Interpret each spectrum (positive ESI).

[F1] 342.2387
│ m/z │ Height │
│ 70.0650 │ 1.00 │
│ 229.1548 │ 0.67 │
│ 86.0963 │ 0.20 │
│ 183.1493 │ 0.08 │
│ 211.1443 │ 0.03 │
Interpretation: Putatively diprotin A (C17H31N3O4, [M+H]+): CCC(C)C(N)C(=O)N1CCCC1C(=O)NC(C(=O)O)C(C)CC A positional isomer or stereoisomer could give the same spectrum. tR 227 s.
Peaks: 70.0650 = C4H8N+; 86.0963 = C5H12N+; 183.1493 = C10H19N2O+; 211.1443 = C11H19N2O2+; 229.1548 = C11H21N2O3+

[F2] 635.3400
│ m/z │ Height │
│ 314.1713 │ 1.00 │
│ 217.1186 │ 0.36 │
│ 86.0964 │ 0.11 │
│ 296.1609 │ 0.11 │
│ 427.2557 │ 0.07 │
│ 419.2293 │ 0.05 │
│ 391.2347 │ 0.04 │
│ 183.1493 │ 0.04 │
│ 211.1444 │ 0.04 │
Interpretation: Ion C30H47N6O9+, likely [M+H]+ of C30H46N6O9; structure open. Class: Polypeptides. Estimated probability 0.94. tR 227 s.
Candidates for C30H46N6O9 [M+H]+, with the chance of each: CC(C)CC(NC(=O)C1CCCN1C(=O)C1CCC(=O)N1)C(=O)N1CCCC1C(=O)N1CCCC1C(=O)NC(C(=O)O)C(C)O (in silico): 0.13; CCC(C)C(NC(=O)C1CCCN1C(=O)C1CCC(=O)N1)C(=O)N1CCCC1C(=O)N1CCCC1C(=O)NC(C(=O)O)C(C)O (in silico): 0.03; not listed: 0.84
Peaks: 86.0964 = C5H12N+; 183.1493 = C10H19N2O+; 296.1609 = C14H22N3O4+; 314.1713 = C14H24N3O5+; 391.2347 = C20H31N4O4+; 419.2293 = C21H31N4O5+; 427.2557 = C20H35N4O6+

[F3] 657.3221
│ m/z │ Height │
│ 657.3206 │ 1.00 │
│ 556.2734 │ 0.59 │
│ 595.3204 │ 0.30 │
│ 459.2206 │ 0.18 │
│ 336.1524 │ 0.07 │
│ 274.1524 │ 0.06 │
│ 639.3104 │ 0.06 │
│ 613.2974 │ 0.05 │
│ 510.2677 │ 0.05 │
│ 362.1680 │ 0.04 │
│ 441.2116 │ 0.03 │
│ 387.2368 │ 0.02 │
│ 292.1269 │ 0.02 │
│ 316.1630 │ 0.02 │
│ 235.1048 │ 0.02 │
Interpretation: Ion C30H46N6NaO9+, likely [M+Na]+ of C30H46N6O9; structure open. Estimated probability 1.00. tR 230 s.
Candidates for C30H46N6O9 [M+Na]+, with the chance of each: CC(C)CC(NC(=O)C1CCCN1C(=O)C1CCC(=O)N1)C(=O)N1CCCC1C(=O)N1CCCC1C(=O)NC(C(=O)O)C(C)O (in silico): 0.13; CCC(C)C(NC(=O)C1CCCN1C(=O)C1CCC(=O)N1)C(=O)N1CCCC1C(=O)N1CCCC1C(=O)NC(C(=O)O)C(C)O (in silico): 0.07; not listed: 0.80
Peaks: 274.1524 = C13H21N3NaO2+; 556.2734 = C26H39N5NaO7+; 595.3204 = C29H44N6NaO6+ loss of CH2O3; 639.3104 = C30H44N6NaO8+ loss of H2O; 657.3206 = C30H46N6NaO9+ (precursor)

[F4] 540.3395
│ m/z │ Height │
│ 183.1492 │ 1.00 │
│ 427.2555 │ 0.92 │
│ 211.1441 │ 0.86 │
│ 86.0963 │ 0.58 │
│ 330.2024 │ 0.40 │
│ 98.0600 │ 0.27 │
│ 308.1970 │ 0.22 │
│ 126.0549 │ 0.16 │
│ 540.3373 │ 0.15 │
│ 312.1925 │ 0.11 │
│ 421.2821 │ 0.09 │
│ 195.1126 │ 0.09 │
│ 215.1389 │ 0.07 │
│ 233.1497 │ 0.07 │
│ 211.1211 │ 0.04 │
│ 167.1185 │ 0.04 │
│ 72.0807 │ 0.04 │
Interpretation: Ion C26H46N5O7+, likely [M+H]+ of C26H45N5O7; structure open. Estimated probability 1.00. tR 231 s.
Candidates for C26H45N5O7 [M+H]+, with the chance of each: CCC(C)C(N)C(=O)N1CCCC1C(=O)N1CCCC1C(=O)NC(CC(C)C)C(=O)NC(C(=O)O)C(C)O: 0.46; CCC(C)C(N)C(=O)N1CCCC1C(=O)N1CCCC1C(=O)NC(C(=O)NC(C(=O)O)C(C)O)C(C)CC (in silico): 0.04; CC(C)CC(N)C(=O)N1CCCC1C(=O)N1CCCC1C(=O)NC(CC(C)C)C(=O)NC(C(=O)O)C(C)O (in silico): 0.03; not listed: 0.47
Peaks: 86.0963 = C5H12N+; 98.0600 = C5H8NO+; 126.0549 = C6H8NO2+; 183.1492 = C10H19N2O+; 195.1126 = C10H15N2O2+; 211.1441 = C11H19N2O2+; 215.1389 = C10H19N2O3+; 233.1497 = C10H21N2O4+; 308.1970 = C16H26N3O3+; 312.1925 = C15H26N3O4+; 330.2024 = C15H28N3O5+; 427.2555 = C20H35N4O6+; 540.3373 = C26H46N5O7+ (precursor)

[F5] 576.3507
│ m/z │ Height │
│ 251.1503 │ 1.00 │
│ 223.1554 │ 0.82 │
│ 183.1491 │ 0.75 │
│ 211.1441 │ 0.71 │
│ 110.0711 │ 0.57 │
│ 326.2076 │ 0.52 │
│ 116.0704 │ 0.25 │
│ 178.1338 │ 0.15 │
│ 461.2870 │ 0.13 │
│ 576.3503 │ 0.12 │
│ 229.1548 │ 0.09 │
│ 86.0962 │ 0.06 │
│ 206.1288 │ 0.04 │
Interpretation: Ion C28H46N7O6+, likely [M+H]+ of C28H45N7O6; structure open. Estimated probability 0.99. tR 232 s.
Candidates for C28H45N7O6 [M+H]+, with the chance of each: CC(C)CC(NC(=O)C1CCCN1C(=O)C(CC(C)C)NC(=O)C(N)Cc1cnc[nH]1)C(=O)N1CCCC1C(=O)O: 0.30; CC(C)CC(N)C(=O)NC(Cc1cnc[nH]1)C(=O)N1CCCC1C(=O)NC(CC(C)C)C(=O)N1CCCC1C(=O)O (in silico): 0.04; not listed: 0.66
Peaks: 86.0962 = C5H12N+; 110.0711 = C5H8N3+; 116.0704 = C5H10NO2+; 178.1338 = C10H16N3+; 183.1491 = C10H19N2O+; 211.1441 = C11H19N2O2+; 223.1554 = C11H19N4O+; 229.1548 = C11H21N2O3+; 251.1503 = C12H19N4O2+; 461.2870 = C23H37N6O4+; 576.3503 = C28H46N7O6+ (precursor)

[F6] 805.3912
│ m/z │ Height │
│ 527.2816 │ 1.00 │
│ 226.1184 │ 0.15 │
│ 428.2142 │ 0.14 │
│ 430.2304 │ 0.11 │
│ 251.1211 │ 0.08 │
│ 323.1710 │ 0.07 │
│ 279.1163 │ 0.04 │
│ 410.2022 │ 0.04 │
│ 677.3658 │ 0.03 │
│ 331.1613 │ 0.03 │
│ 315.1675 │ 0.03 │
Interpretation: Ion C37H57N8O10S+, likely [M+H]+ of C37H56N8O10S; structure open. Estimated probability 0.91. tR 233 s.
Candidates for C37H56N8O10S [M+H]+, with the chance of each: CSCCC(N)C(=O)NC(Cc1ccccc1)C(=O)N1CCCC1C(=O)N1CCCC1C(=O)NC(CCC(N)=O)C(=O)NC(CO)C(=O)NC(C(=O)O)C(C)C (in silico): 0.19; not listed: 0.81
Peaks: 226.1184 = C10H16N3O3+

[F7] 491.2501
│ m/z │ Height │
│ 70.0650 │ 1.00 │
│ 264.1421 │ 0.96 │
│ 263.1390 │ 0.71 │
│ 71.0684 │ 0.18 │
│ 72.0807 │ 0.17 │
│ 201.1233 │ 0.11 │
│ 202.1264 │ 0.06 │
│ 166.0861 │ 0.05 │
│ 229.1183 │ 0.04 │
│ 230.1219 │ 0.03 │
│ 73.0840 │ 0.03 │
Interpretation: Composition C24H35N4O7+; not identified further. Estimated probability 1.00. tR 234 s.
Peaks: 70.0650 = C4H8N+; 72.0807 = C4H10N+; 166.0861 = C9H12NO2+; 201.1233 = C9H17N2O3+; 229.1183 = C10H17N2O4+; 263.1390 = C14H19N2O3+

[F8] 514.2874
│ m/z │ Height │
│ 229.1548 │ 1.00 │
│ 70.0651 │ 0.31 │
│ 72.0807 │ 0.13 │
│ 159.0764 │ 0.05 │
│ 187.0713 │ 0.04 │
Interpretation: Composition C23H40N5O8+; not identified further. Estimated probability 0.99. tR 235 s.
Peaks: 70.0651 = C4H8N+; 72.0807 = C4H10N+; 159.0764 = C6H11N2O3+; 229.1548 = C11H21N2O3+

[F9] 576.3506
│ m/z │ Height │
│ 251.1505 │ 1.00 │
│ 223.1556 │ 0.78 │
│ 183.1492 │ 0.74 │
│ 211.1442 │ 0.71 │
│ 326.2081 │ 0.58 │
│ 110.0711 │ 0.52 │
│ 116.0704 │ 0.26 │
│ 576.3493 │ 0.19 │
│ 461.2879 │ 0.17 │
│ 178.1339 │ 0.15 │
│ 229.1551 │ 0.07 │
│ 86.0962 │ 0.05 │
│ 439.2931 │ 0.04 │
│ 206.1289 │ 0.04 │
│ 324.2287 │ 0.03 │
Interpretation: Ion C28H46N7O6+, likely [M+H]+ of C28H45N7O6; structure open. Estimated probability 0.99. tR 236 s.
Candidates for C28H45N7O6 [M+H]+, with the chance of each: CC(C)CC(NC(=O)C1CCCN1C(=O)C(CC(C)C)NC(=O)C(N)Cc1cnc[nH]1)C(=O)N1CCCC1C(=O)O: 0.30; CC(C)CC(N)C(=O)NC(Cc1cnc[nH]1)C(=O)N1CCCC1C(=O)NC(CC(C)C)C(=O)N1CCCC1C(=O)O (in silico): 0.04; not listed: 0.66
Peaks: 86.0962 = C5H12N+; 110.0711 = C5H8N3+; 116.0704 = C5H10NO2+; 178.1339 = C10H16N3+; 183.1492 = C10H19N2O+; 211.1442 = C11H19N2O2+; 223.1556 = C11H19N4O+; 229.1551 = C11H21N2O3+; 251.1505 = C12H19N4O2+; 576.3493 = C28H46N7O6+ (precursor)

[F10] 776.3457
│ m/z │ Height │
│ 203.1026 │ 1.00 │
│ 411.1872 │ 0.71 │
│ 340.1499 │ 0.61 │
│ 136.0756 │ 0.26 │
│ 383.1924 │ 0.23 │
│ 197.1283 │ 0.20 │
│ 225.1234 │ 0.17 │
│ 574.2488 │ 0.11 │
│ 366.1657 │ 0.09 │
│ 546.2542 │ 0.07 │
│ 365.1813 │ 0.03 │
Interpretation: Ion C35H50N7O13+, likely [M+H]+ of C35H49N7O13; structure open. Class: Polypeptides. Estimated probability 0.95. tR 239 s.
Candidates for C35H49N7O13 [M+H]+, with the chance of each: CC(C)CC(NC(=O)C1CCC(=O)N1)C(=O)NC(CC(=O)O)C(=O)NC(C)C(=O)NC(Cc1ccc(O)cc1)C(=O)N1CCCC1C(=O)NC(CO)C(=O)O (in silico): 0.10; not listed: 0.90
Peaks: 136.0756 = C8H10NO+; 197.1283 = C10H17N2O2+; 203.1026 = C8H15N2O4+; 225.1234 = C11H17N2O3+; 340.1499 = C15H22N3O6+

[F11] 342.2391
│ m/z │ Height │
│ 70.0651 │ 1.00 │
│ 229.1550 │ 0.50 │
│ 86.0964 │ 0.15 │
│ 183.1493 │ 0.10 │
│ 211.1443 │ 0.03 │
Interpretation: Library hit: diprotin A; C17H31N3O4; [M+H]+; CCC(C)C(N)C(=O)N1CCCC1C(=O)NC(C(=O)O)C(C)CC. Stereochemistry is not determined. tR 245 s.
Peaks: 70.0651 = C4H8N+; 86.0964 = C5H12N+; 183.1493 = C10H19N2O+; 211.1443 = C11H19N2O2+; 229.1550 = C11H21N2O3+

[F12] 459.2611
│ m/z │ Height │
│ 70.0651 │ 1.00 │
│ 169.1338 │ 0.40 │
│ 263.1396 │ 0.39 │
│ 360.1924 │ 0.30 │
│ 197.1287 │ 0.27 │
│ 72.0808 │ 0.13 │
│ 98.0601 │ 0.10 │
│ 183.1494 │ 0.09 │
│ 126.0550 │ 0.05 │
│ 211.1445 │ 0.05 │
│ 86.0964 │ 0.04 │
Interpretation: Ion C24H35N4O5+, likely [M+H]+ of C24H34N4O5; structure open. Estimated probability 0.97. tR 246 s.
Candidates for C24H34N4O5 [M+H]+, with the chance of each: CC(C)C(N)C(=O)N1CCCC1C(=O)N1CCCC1C(=O)NC(Cc1ccccc1)C(=O)O (in silico): 0.22; not listed: 0.78
Peaks: 70.0651 = C4H8N+; 72.0808 = C4H10N+; 86.0964 = C5H12N+; 98.0601 = C5H8NO+; 126.0550 = C6H8NO2+; 169.1338 = C9H17N2O+; 183.1494 = C10H19N2O+; 197.1287 = C10H17N2O2+; 211.1445 = C11H19N2O2+; 263.1396 = C14H19N2O3+; 360.1924 = C19H26N3O4+ loss of C5H9NO

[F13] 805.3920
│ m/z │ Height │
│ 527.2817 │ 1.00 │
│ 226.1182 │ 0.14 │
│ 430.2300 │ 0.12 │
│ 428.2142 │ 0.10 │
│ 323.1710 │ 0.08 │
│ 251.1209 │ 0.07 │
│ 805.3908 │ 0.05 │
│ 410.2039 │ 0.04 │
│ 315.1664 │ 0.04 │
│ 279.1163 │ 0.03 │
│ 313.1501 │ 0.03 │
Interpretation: Ion C37H57N8O10S+, likely [M+H]+ of C37H56N8O10S; structure open. Estimated probability 0.93. tR 247 s.
Candidates for C37H56N8O10S [M+H]+, with the chance of each: CSCCC(N)C(=O)NC(Cc1ccccc1)C(=O)N1CCCC1C(=O)N1CCCC1C(=O)NC(CCC(N)=O)C(=O)NC(CO)C(=O)NC(C(=O)O)C(C)C (in silico): 0.19; not listed: 0.81
Peaks: 226.1182 = C10H16N3O3+; 410.2039 = C18H28N5O6+; 805.3908 = C37H57N8O10S+ (precursor)

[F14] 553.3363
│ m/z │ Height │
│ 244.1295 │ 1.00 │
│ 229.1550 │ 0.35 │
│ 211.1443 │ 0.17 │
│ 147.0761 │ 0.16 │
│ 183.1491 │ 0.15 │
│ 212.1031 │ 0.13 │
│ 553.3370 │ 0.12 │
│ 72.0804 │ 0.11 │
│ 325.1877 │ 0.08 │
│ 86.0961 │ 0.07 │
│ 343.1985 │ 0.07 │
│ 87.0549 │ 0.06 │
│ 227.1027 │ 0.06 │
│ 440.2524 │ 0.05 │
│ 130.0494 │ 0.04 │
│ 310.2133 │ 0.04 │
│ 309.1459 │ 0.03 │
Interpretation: Ion C26H45N6O7+, likely [M+H]+ of C26H44N6O7; structure open. Estimated probability 0.99. tR 248 s.
Peaks: 72.0804 = C4H10N+; 86.0961 = C5H12N+; 87.0549 = C3H7N2O+; 130.0494 = C5H8NO3+; 147.0761 = C5H11N2O3+; 183.1491 = C10H19N2O+; 211.1443 = C11H19N2O2+; 212.1031 = C9H14N3O3+; 227.1027 = C10H15N2O4+; 229.1550 = C11H21N2O3+; 244.1295 = C10H18N3O4+; 325.1877 = C15H25N4O4+; 553.3370 = C26H45N6O7+ (precursor)

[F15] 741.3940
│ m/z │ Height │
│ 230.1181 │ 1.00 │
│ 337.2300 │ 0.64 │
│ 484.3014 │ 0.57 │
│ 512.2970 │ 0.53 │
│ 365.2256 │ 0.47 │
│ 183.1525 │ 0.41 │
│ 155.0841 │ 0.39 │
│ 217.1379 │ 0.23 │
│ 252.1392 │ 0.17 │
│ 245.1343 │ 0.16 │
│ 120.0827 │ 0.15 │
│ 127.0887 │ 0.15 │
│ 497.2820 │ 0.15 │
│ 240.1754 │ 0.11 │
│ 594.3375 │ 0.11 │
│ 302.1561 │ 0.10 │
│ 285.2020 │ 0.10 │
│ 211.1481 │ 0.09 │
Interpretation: Ion C36H53N8O9+, likely [M+H]+ of C36H52N8O9; structure open. Estimated probability 0.97. tR 249 s.
Candidates for C36H52N8O9 [M+H]+, with the chance of each: CCC(C)C(NC(=O)C1CCCN1C(=O)CNC(=O)C1CCCN1C(=O)C(N)Cc1ccccc1)C(=O)N1CCCC1C(=O)NC(CC(N)=O)C(=O)O: 0.48; not listed: 0.52
Peaks: 211.1481 = C16H19+; 230.1181 = C14H16NO2+; 240.1754 = C17H22N+; 252.1392 = C17H18NO+; 285.2020 = C12H25N6O2+; 337.2300 = C11H29N8O4+; 497.2820 = C21H37N8O6+

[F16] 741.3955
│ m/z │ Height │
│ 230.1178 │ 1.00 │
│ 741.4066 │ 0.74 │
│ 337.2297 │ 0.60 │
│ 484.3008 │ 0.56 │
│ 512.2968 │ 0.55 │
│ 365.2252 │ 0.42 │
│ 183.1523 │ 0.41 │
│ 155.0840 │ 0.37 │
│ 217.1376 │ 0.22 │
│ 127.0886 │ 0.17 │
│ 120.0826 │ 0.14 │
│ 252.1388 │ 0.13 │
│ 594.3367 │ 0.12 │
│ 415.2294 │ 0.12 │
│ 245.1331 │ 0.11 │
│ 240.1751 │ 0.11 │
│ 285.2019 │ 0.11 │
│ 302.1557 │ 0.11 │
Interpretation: Ion C36H53N8O9+, likely [M+H]+ of C36H52N8O9; structure open. Estimated probability 0.97. tR 253 s.
Candidates for C36H52N8O9 [M+H]+, with the chance of each: CCC(C)C(NC(=O)C1CCCN1C(=O)CNC(=O)C1CCCN1C(=O)C(N)Cc1ccccc1)C(=O)N1CCCC1C(=O)NC(CC(N)=O)C(=O)O: 0.48; not listed: 0.52
Peaks: 230.1178 = C14H16NO2+; 240.1751 = C17H22N+; 245.1331 = C19H17+; 252.1388 = C17H18NO+; 337.2297 = C11H29N8O4+; 415.2294 = C17H31N6O6+

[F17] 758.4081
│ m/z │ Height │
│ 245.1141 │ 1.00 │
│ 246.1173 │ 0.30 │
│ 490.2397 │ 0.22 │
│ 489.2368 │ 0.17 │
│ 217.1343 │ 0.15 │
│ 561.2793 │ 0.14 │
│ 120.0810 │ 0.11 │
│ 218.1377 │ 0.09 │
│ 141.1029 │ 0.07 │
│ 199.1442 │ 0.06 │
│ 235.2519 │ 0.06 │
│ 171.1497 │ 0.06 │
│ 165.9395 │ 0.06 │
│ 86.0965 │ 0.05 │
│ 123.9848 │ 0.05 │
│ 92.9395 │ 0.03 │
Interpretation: Ion C37H56N7O10+, likely [M+H]+ of C37H55N7O10; structure open. Estimated probability 0.91. tR 260 s.
Candidates for C37H55N7O10 [M+H]+, with the chance of each: CC(NC(=O)C(NC(=O)C(N)C(C)C)C(C)C)C(=O)N1CCCC1C(=O)NC(Cc1ccccc1)C(=O)N1CCCC1C(=O)NC(CCC(=O)O)C(=O)O (in silico): 0.12; not listed: 0.88
Peaks: 86.0965 = C5H12N+; 120.0810 = C8H10N+; 141.1029 = C7H13N2O+; 171.1497 = C9H19N2O+; 199.1442 = C10H19N2O2+; 217.1343 = C13H17N2O+; 218.1377 = C10H20NO4+; 561.2793 = C29H41N2O9+

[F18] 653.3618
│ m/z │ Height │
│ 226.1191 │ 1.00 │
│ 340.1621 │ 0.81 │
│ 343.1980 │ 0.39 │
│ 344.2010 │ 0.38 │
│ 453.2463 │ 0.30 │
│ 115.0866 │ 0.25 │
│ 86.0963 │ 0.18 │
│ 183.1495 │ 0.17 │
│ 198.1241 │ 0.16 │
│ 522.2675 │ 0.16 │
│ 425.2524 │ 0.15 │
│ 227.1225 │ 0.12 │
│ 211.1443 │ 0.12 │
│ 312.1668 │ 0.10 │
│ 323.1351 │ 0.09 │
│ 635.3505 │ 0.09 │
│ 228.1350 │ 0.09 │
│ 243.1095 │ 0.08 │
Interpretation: Ion C29H49N8O9+, likely [M+H]+ of C29H48N8O9; structure open. Estimated probability 0.94. tR 261 s.
Peaks: 86.0963 = C5H12N+; 115.0866 = C5H11N2O+; 183.1495 = C10H19N2O+; 198.1241 = C9H16N3O2+; 211.1443 = C11H19N2O2+; 226.1191 = C10H16N3O3+; 228.1350 = C10H18N3O3+; 312.1668 = C13H22N5O4+; 340.1621 = C14H22N5O5+; 344.2010 = C24H26NO+; 425.2524 = C23H37O7+; 635.3505 = C29H47N8O8+ loss of H2O

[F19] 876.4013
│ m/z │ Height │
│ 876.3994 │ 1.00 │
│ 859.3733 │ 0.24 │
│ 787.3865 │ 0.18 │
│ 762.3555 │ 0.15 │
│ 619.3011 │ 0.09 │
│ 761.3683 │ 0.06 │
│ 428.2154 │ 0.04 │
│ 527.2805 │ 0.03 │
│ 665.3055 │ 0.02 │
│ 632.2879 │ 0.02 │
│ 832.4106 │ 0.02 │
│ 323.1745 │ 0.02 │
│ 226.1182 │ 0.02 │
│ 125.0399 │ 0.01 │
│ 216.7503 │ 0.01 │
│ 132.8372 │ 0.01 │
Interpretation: Unknown. tR 263 s.

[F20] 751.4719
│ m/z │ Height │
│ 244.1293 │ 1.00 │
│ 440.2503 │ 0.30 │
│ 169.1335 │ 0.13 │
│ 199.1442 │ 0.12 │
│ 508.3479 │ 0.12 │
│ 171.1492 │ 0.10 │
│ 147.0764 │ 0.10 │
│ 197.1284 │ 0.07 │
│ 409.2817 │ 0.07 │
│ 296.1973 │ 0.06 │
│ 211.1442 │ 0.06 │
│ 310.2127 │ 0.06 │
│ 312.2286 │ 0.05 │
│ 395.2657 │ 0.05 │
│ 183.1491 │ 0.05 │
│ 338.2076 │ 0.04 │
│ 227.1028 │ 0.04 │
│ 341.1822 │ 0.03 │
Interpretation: Ion C36H63N8O9+, likely [M+H]+ of C36H62N8O9; structure open. Estimated probability 0.95. tR 264 s.
Peaks: 147.0764 = C5H11N2O3+; 169.1335 = C9H17N2O+; 171.1492 = C9H19N2O+; 183.1491 = C10H19N2O+; 197.1284 = C10H17N2O2+; 199.1442 = C10H19N2O2+; 211.1442 = C11H19N2O2+; 244.1293 = C10H18N3O4+; 296.1973 = C15H26N3O3+; 310.2127 = C16H28N3O3+; 312.2286 = C16H30N3O3+; 440.2503 = C20H34N5O6+

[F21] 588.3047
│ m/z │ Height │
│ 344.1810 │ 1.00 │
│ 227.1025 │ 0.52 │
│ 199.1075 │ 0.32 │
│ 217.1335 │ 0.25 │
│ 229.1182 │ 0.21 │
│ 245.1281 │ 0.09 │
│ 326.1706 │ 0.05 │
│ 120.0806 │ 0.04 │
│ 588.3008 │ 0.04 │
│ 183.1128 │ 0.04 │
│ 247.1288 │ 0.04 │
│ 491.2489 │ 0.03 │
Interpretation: Ion C29H42N5O8+, likely [M+H]+ of C29H41N5O8; structure open. Class: Polypeptides. Estimated probability 0.99. tR 264 s.
Candidates for C29H41N5O8 [M+H]+, with the chance of each: CC(C)C(NC(=O)C(CCC(=O)O)NC(=O)C1CCCN1C(=O)C(Cc1ccccc1)NC(=O)C1CCCN1)C(=O)O (in silico): 0.18; CC(C)C(NC(=O)C(CCC(=O)O)NC(=O)C1CCCN1C(=O)C1CCCN1C(=O)C(N)Cc1ccccc1)C(=O)O (in silico): 0.03; not listed: 0.79
Peaks: 120.0806 = C8H10N+; 199.1075 = C9H15N2O3+; 217.1335 = C13H17N2O+; 227.1025 = C10H15N2O4+; 229.1182 = C10H17N2O4+; 245.1281 = C14H17N2O2+; 326.1706 = C15H24N3O5+; 344.1810 = C15H26N3O6+; 588.3008 = C29H42N5O8+ (precursor)

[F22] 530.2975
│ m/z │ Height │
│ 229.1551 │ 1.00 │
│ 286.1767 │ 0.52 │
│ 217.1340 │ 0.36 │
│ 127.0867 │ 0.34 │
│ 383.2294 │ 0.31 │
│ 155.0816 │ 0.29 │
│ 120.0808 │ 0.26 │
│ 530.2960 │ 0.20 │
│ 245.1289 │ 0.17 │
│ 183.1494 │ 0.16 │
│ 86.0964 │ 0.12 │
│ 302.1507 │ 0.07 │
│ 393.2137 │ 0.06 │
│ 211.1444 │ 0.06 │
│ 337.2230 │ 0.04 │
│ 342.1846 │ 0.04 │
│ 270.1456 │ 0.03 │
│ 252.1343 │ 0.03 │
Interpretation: Ion C27H40N5O6+, likely [M+H]+ of C27H39N5O6; structure open. Estimated probability 0.98. tR 268 s.
Candidates for C27H39N5O6 [M+H]+, with the chance of each: CCC(C)C(NC(=O)C1CCCN1C(=O)CNC(=O)C1CCCN1C(=O)C(N)Cc1ccccc1)C(=O)O: 0.30; CC(C)CC(NC(=O)C1CCCN1C(=O)CNC(=O)C1CCCN1C(=O)C(N)Cc1ccccc1)C(=O)O (in silico): 0.07; not listed: 0.63
Peaks: 86.0964 = C5H12N+; 120.0808 = C8H10N+; 127.0867 = C6H11N2O+; 155.0816 = C7H11N2O2+; 183.1494 = C10H19N2O+; 211.1444 = C11H19N2O2+; 217.1340 = C13H17N2O+; 229.1551 = C11H21N2O3+; 245.1289 = C14H17N2O2+; 286.1767 = C13H24N3O4+; 302.1507 = C16H20N3O3+; 337.2230 = C17H29N4O3+; 342.1846 = C24H24NO+; 383.2294 = C18H31N4O5+; 393.2137 = C19H29N4O5+; 530.2960 = C27H40N5O6+ (precursor)

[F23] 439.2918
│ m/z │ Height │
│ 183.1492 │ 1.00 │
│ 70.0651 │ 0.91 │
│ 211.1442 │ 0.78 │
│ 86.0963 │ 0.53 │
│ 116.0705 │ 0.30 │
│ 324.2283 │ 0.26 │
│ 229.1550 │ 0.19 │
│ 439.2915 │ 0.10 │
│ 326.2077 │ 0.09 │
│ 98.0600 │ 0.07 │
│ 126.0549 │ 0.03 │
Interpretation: Ion C22H39N4O5+, likely [M+H]+ of C22H38N4O5; structure open. Estimated probability 0.97. tR 269 s.
Candidates for C22H38N4O5 [M+H]+, with the chance of each: CC(C)CC(N)C(=O)N1CCCC1C(=O)NC(CC(C)C)C(=O)N1CCCC1C(=O)O (in silico): 0.07; CCC(C)C(N)C(=O)N1CCCC1C(=O)NC(CC(C)C)C(=O)N1CCCC1C(=O)O (in silico): 0.04; CCC(C)C(NC(=O)C1CCCN1C(=O)C(N)CC(C)C)C(=O)N1CCCC1C(=O)O (in silico): 0.03; not listed: 0.86
Peaks: 70.0651 = C4H8N+; 86.0963 = C5H12N+; 98.0600 = C5H8NO+; 116.0705 = C5H10NO2+; 183.1492 = C10H19N2O+; 211.1442 = C11H19N2O2+; 229.1550 = C11H21N2O3+; 324.2283 = C17H30N3O3+; 326.2077 = C16H28N3O4+; 439.2915 = C22H39N4O5+ (precursor)

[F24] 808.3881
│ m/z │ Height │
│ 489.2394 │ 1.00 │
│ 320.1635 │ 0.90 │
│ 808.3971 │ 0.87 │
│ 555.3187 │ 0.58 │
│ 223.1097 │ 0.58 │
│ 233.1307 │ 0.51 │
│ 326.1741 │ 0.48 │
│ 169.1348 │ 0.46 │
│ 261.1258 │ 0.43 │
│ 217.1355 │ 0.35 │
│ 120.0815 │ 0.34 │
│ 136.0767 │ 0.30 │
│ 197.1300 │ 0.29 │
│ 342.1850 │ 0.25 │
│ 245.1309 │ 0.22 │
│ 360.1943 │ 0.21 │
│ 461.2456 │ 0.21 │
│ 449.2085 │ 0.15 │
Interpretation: No confident match or formula. tR 270 s.

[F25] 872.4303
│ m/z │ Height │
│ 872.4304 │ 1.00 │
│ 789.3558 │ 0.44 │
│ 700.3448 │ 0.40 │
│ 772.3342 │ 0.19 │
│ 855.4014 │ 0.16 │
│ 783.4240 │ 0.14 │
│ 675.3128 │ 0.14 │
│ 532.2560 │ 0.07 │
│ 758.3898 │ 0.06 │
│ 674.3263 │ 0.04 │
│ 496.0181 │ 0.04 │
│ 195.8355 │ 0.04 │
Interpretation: Unassigned. tR 272 s.

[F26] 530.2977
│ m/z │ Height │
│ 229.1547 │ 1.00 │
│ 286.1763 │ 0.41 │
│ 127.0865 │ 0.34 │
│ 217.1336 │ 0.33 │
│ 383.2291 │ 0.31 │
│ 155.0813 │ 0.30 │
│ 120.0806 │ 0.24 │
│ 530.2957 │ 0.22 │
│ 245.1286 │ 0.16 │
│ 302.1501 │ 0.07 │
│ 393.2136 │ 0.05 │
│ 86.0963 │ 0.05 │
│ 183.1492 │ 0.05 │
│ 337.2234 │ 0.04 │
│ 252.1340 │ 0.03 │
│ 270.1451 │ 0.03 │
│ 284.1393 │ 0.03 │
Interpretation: Ion C27H40N5O6+, likely [M+H]+ of C27H39N5O6; structure open. Estimated probability 0.99. tR 276 s.
Candidates for C27H39N5O6 [M+H]+, with the chance of each: CCC(C)C(NC(=O)C1CCCN1C(=O)CNC(=O)C1CCCN1C(=O)C(N)Cc1ccccc1)C(=O)O: 0.30; CC(C)CC(NC(=O)C1CCCN1C(=O)CNC(=O)C1CCCN1C(=O)C(N)Cc1ccccc1)C(=O)O (in silico): 0.07; not listed: 0.63
Peaks: 86.0963 = C5H12N+; 120.0806 = C8H10N+; 127.0865 = C6H11N2O+; 155.0813 = C7H11N2O2+; 183.1492 = C10H19N2O+; 217.1336 = C13H17N2O+; 229.1547 = C11H21N2O3+; 245.1286 = C14H17N2O2+; 286.1763 = C13H24N3O4+; 302.1501 = C16H20N3O3+; 383.2291 = C18H31N4O5+; 393.2136 = C19H29N4O5+; 530.2957 = C27H40N5O6+ (precursor)

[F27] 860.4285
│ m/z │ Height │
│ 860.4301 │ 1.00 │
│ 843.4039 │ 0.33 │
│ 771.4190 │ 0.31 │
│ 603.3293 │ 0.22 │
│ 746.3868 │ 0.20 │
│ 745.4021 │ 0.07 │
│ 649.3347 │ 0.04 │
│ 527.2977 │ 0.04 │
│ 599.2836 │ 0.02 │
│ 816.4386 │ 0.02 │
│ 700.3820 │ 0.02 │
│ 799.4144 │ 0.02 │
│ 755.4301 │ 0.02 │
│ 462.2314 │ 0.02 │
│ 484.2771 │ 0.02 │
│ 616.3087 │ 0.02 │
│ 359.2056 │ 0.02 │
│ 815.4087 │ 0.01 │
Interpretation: Ion C41H59N9NaO10+, likely [M+Na]+ of C41H59N9O10; structure open. Estimated probability 0.97. tR 278 s.
Candidates for C41H59N9O10 [M+Na]+, with the chance of each: CCC(C)C(NC(=O)C1CCCN1C(=O)CNC(=O)C1CCCN1C(=O)C(Cc1ccccc1)NC(=O)C1CCCN1)C(=O)N1CCCC1C(=O)NC(CC(N)=O)C(=O)O: 0.22; CC(C)CC(NC(=O)C1CCCN1C(=O)CNC(=O)C1CCCN1C(=O)C(Cc1ccccc1)NC(=O)C1CCCN1)C(=O)N1CCCC1C(=O)NC(CC(N)=O)C(=O)O (in silico): 0.09; not listed: 0.69
Peaks: 815.4087 = C40H56N8NaO9+ loss of CH3NO; 816.4386 = C40H59N9NaO8+ loss of CO2; 843.4039 = C41H56N8NaO10+ loss of NH3; 860.4301 = C41H59N9NaO10+ (precursor)

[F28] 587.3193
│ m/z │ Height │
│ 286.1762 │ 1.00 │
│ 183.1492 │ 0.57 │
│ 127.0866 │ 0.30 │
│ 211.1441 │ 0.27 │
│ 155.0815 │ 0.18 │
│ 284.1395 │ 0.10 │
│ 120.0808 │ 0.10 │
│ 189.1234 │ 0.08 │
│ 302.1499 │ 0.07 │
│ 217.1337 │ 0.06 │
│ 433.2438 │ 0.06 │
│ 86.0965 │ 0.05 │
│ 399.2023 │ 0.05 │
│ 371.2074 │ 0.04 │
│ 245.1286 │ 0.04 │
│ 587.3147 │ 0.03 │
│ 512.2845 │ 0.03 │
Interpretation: Ion C29H43N6O7+, likely [M+H]+ of C29H42N6O7; structure open. Estimated probability 1.00. tR 281 s.
Candidates for C29H42N6O7 [M+H]+, with the chance of each: CC(C)CC(NC(=O)C1CCCN1C(=O)C(Cc1ccccc1)NC(=O)C1CCCN1C(=O)CN)C(=O)NCC(=O)O (in silico): 0.13; CCC(C)C(NC(=O)C1CCCN1C(=O)C(Cc1ccccc1)NC(=O)C1CCCN1C(=O)CN)C(=O)NCC(=O)O (in silico): 0.06; not listed: 0.81
Peaks: 86.0965 = C5H12N+; 120.0808 = C8H10N+; 127.0866 = C6H11N2O+; 155.0815 = C7H11N2O2+; 183.1492 = C10H19N2O+; 189.1234 = C8H17N2O3+; 211.1441 = C11H19N2O2+; 217.1337 = C13H17N2O+; 284.1395 = C16H18N3O2+; 286.1762 = C13H24N3O4+; 302.1499 = C16H20N3O3+; 399.2023 = C21H27N4O4+; 433.2438 = C22H33N4O5+; 587.3147 = C29H43N6O7+ (precursor)

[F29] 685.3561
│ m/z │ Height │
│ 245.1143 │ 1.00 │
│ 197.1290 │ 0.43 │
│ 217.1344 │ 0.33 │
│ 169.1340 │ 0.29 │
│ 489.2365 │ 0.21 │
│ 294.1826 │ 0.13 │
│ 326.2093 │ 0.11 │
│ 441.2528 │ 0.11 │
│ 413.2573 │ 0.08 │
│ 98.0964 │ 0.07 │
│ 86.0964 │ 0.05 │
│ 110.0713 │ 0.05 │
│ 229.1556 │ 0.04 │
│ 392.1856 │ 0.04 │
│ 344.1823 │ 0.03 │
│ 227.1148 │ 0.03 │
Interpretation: Ion C34H49N6O9+, likely [M+H]+ of C34H48N6O9; structure open. Estimated probability 0.94. tR 283 s.
Peaks: 86.0964 = C5H12N+; 98.0964 = C6H12N+; 110.0713 = C5H8N3+; 169.1340 = C9H17N2O+; 197.1290 = C10H17N2O2+; 245.1143 = C11H13N6O+; 392.1856 = C24H26NO4+; 441.2528 = C29H33N2O2+

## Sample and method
Sample origin: Escherichia coli
MS platform: Orbitrap ID-X
Study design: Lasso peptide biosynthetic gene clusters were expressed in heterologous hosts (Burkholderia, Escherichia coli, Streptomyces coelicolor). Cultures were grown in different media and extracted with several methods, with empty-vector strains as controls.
Method: Orbitrap ID-X LC-MS/MS
Medium: LB
Extract: methanol pellet extraction
Project: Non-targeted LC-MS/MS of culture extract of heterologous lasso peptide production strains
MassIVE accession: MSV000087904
